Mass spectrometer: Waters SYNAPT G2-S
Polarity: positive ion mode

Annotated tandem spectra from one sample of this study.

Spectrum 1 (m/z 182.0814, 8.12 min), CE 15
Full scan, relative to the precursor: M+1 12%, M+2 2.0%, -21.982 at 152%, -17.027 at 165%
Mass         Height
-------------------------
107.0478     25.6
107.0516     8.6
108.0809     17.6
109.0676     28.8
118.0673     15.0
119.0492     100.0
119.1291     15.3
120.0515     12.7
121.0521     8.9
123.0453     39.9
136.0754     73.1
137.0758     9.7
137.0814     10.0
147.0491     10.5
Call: Ion formula C9H12NO3+; adduct and structure open. Another ion of the same compound would help confirm this. (p = 0.97).
Assigned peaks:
123.0453 C7H7O2+ (C2H5NO lost)
119.0492 C8H7O+ (CH5NO2 lost)

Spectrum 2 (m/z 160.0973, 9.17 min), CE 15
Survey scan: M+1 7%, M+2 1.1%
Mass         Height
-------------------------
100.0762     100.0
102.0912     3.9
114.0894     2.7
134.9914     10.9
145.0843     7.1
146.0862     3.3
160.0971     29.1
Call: Ion C7H14NO3+, likely [M+H]+ of C7H13NO3; structure open. (p = 0.95).
Chance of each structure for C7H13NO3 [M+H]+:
C2:0 N-Acyl 5-aminovaleric acid, CC(=O)NCCCCC(=O)O (0.10)
something else (0.90)
Assigned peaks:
160.0971 C7H14NO3+ precursor
100.0762 C5H10NO+ (C2H4O2 lost)

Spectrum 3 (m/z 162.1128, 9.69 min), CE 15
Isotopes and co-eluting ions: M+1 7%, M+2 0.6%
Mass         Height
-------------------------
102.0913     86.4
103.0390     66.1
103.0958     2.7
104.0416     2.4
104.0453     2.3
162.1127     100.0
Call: Ion formula C7H16NO3+; adduct and structure open. Class: Organonitrogen compounds. (p = 1.00).
Assigned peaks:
162.1127 C7H16NO3+ precursor
103.0390 C4H7O3+ (C3H9N lost)
102.0913 C5H12NO+ (C2H4O2 lost)

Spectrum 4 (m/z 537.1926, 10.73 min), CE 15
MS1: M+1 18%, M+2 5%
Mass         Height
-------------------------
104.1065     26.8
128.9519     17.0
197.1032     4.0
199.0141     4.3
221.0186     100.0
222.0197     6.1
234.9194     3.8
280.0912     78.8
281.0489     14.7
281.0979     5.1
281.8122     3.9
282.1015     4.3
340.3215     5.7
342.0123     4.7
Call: Ion formula C16H40N2NaO12P2+; adduct and structure open. Class: Glycerophospholipids. (p = 0.97).
Assigned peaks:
280.0912 C8H20NNaO6P+
197.1032 C7H17O6+
104.1065 C5H14NO+

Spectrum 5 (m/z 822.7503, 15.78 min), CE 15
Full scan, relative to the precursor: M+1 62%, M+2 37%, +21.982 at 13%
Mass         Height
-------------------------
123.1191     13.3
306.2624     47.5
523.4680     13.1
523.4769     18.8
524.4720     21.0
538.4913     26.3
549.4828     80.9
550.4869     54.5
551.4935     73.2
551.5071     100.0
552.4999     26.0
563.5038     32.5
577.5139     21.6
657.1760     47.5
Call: Ion formula C51H100NO6+; adduct and structure open. Class: Glycerolipids. (p = 0.93).
Assigned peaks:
563.5038 C36H67O4+
552.4999 C34H66NO4+
551.5071 C35H67O4+
550.4869 C34H64NO4+
524.4720 C32H62NO4+
306.2624 C16H36NO4+

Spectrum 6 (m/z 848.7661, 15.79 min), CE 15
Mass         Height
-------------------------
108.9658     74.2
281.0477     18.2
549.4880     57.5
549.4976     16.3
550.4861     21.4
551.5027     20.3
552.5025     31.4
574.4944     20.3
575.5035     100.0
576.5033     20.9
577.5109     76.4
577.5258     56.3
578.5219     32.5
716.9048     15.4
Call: Ion formula C53H102NO6+; adduct and structure open. Class: Glycerolipids. (p = 0.90).
Assigned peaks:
577.5109 C36H67NO4+•
576.5033 C36H66NO4+
575.5035 C37H67O4+
574.4944 C37H66O4+•
552.5025 C34H66NO4+
551.5027 C35H67O4+
550.4861 C34H64NO4+
549.4880 C35H65O4+
